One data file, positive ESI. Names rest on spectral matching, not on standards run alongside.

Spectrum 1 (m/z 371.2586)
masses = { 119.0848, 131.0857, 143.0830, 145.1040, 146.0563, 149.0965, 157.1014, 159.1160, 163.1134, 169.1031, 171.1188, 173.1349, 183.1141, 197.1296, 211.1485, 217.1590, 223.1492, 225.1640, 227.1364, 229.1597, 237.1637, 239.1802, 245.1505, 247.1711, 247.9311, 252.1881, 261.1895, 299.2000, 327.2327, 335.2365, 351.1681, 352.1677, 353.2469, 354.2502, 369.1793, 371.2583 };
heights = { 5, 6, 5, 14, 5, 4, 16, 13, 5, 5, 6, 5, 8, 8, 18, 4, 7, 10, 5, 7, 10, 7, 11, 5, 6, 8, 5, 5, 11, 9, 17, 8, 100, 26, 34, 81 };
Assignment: Ion formula C24H35O3+; adduct and structure open. May be an in-source fragment. Confidence 1.00. Retention 217 s.
Peaks: 119.0848 C9H11+ | 131.0857 C10H11+ | 149.0965 C10H13O+ | 157.1014 C12H13+ | 159.1160 C12H15+ | 211.1485 C16H19+ (C8H16O3 lost) | 217.1590 C15H21O+ (C9H14O2 lost) | 223.1492 C17H19+ (C7H16O3 lost) | 225.1640 C17H21+ (C7H14O3 lost) | 229.1597 C16H21O+ (C8H14O2 lost) | 237.1637 C18H21+ (C6H14O3 lost) | 239.1802 C18H23+ (C6H12O3 lost) | 299.2000 C20H27O2+ (C4H8O lost) | 327.2327 C22H31O2+ (C2H4O lost) | 335.2365 C24H31O+ (2 H2O lost) | 353.2469 C24H33O2+ (H2O lost) | 371.2583 precursor

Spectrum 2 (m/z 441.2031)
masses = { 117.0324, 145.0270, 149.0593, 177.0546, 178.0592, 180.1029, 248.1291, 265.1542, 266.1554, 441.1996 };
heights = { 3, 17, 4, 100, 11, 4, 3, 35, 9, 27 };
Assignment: [M+H]+ of C24H28N2O6. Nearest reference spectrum Diferuloyl putrescine, COc1cc(C=CC(=O)NCCCCNC(=O)C=Cc2ccc(O)c(OC)c2)ccc1O; the fit is partial, so an isomer is as likely. Retention 209 s.
Peaks: 117.0324 C8H5O+ | 149.0593 C9H9O2+ | 177.0546 C10H9O3+ | 248.1291 C14H18NO3+ (C10H11NO3 lost) | 265.1542 C14H21N2O3+ (C10H8O3 lost) | 441.1996 precursor

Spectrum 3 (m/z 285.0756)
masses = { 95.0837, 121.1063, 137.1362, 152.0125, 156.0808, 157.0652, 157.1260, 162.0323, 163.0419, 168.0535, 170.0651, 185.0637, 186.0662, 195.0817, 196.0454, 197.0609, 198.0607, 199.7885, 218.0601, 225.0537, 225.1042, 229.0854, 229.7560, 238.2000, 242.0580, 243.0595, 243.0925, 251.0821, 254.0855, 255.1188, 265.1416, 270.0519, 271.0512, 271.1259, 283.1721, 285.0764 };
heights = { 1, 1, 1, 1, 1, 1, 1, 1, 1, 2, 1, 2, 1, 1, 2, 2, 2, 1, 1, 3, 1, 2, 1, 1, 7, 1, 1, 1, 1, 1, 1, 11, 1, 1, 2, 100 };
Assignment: Ion formula C16H13O5+; adduct and structure open. Confidence 1.00. Retention 206 s.
Peaks: 157.0652 C11H9O+ (C5H4O4 lost) | 197.0609 C13H9O2+ (C3H4O3 lost) | 225.0537 C14H9O3+ (C2H4O2 lost) | 229.0854 C14H13O3+ (C2O2 lost) | 242.0580 C14H10O4+• | 270.0519 C15H10O5+• | 285.0764 precursor

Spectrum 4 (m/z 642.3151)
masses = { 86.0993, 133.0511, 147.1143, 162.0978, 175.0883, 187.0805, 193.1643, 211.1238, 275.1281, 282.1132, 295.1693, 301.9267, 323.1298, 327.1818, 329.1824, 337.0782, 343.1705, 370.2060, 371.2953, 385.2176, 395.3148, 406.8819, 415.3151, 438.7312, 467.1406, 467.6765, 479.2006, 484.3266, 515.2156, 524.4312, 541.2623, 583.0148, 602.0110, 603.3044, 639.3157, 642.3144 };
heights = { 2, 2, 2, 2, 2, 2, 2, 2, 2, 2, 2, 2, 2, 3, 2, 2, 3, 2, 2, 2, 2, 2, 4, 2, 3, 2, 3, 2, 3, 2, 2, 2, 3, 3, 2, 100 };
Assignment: Not annotated. Retention 216 s.

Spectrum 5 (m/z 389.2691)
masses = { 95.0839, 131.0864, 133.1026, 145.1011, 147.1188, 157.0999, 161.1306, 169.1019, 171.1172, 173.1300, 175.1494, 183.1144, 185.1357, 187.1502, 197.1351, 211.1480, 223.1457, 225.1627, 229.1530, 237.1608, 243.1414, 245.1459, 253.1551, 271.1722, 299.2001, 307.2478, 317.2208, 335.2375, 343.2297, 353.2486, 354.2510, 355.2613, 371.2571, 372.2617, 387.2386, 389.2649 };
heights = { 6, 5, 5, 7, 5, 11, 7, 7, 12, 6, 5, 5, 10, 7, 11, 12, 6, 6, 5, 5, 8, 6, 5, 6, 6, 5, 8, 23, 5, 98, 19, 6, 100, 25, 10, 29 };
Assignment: Ion formula C24H37O4+; adduct and structure open. Class: Steroids and steroid derivatives. Confidence 1.00. Retention 218 s.
Chance of each structure: 3beta-Hydroxy-11-oxo-5beta-chol-8-en-24-oic Acid, CC(CCC(=O)O)C1CCC2C3=C(C(=O)CC21C)C1(C)CCC(O)CC1CC3 as [M+H]+: 0.04 | 3,12-Diketocholanic acid, CC(CCC(=O)O)C1CCC2C3CCC4CC(=O)CCC4(C)C3CC(=O)C12C as [M+H]+: 0.04 | 3beta,7alpha,12alpha-Trihydroxychol-5-en-24-oic Acid, CC(CCC(=O)O)C1CCC2C3C(O)C=C4CC(O)CCC4(C)C3CC(O)C12C as [M+H-H2O]+: 0.03 | not listed: 0.89
Peaks: 131.0864 C10H11+ | 145.1011 C11H13+ | 169.1019 C13H13+ | 171.1172 C13H15+ | 211.1480 C16H19+ (C8H18O4 lost) | 225.1627 C17H21+ (C7H16O4 lost) | 299.2001 C20H27O2+ (C4H10O2 lost) | 335.2375 C24H31O+ (3 H2O lost) | 353.2486 C24H33O2+ (2 H2O lost) | 371.2571 C24H35O3+ (H2O lost) | 389.2649 precursor

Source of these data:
Sample origin: Homo sapiens
Instrument: impact
Preparation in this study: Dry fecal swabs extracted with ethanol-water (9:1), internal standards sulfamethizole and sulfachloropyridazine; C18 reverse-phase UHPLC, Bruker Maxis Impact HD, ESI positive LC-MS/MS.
Sample metadata: extract: ethanol-water (9:1); material: feces; time: day 2; clinical group: healthy; method: C18 reverse phase, ESI positive, Maxis Impact HD
Data set: Malawi Legume Study
